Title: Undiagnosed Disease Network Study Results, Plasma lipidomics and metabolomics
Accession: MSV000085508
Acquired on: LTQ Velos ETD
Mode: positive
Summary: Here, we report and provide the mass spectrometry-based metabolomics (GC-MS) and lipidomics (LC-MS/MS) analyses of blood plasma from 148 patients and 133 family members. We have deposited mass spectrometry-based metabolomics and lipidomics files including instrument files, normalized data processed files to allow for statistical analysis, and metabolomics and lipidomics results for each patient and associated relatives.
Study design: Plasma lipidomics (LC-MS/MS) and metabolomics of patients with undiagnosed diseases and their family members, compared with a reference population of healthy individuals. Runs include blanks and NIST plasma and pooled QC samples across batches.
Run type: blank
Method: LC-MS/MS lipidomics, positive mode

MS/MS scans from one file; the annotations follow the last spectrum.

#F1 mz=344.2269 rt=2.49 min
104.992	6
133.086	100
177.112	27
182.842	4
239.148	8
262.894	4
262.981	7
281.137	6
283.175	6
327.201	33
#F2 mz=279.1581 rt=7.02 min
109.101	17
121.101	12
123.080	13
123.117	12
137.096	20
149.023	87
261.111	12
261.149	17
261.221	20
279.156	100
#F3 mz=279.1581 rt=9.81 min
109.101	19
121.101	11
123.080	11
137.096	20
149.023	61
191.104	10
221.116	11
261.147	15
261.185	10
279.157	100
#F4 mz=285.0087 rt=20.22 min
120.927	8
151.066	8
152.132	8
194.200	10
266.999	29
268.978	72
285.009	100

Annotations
F1 (344.2269): heptaethylene glycol, OCCOCCOCCOCCOCCOCCOCCO; C14H30O8, [M+NH4]+. No standard was run. Likely class: Organooxygen compounds. Confidence 0.97.
Structure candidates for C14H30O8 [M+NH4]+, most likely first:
- heptaethylene glycol, OCCOCCOCCOCCOCCOCCOCCO, p=97%
- not listed, p=3%
F2 (279.1581): Ion C16H23O4+, likely [M+H]+ of C16H22O4; structure open. Likely class: Benzene and substituted derivatives.
Structure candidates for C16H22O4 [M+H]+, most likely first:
- Dibutyl phthalate, CCCCOC(=O)c1ccccc1C(=O)OCCCC, p=30%
- Diisobutyl phthalate, CC(C)COC(=O)c1ccccc1C(=O)OCC(C)C, p=7%
- MEHP, CCCCC(CC)COC(=O)c1ccccc1C(=O)O, p=6%
- Octyl hydrogen phthalate, CCCCCCCCOC(=O)c1ccccc1C(=O)O, p=5%
- not listed, p=52%
F3 (279.1581): Ion C16H23O4+, likely [M+H]+ of C16H22O4; structure open. Likely class: Benzene and substituted derivatives. Confidence 0.90.
Structure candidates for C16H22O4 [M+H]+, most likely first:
- Dibutyl phthalate, CCCCOC(=O)c1ccccc1C(=O)OCCCC, p=30%
- Diisobutyl phthalate, CC(C)COC(=O)c1ccccc1C(=O)OCC(C)C, p=7%
- MEHP, CCCCC(CC)COC(=O)c1ccccc1C(=O)O, p=6%
- Octyl hydrogen phthalate, CCCCCCCCOC(=O)c1ccccc1C(=O)O, p=5%
- not listed, p=52%
F4 (285.0087): Precursor ion composition C10H13BrF3O+; no structure assigned.
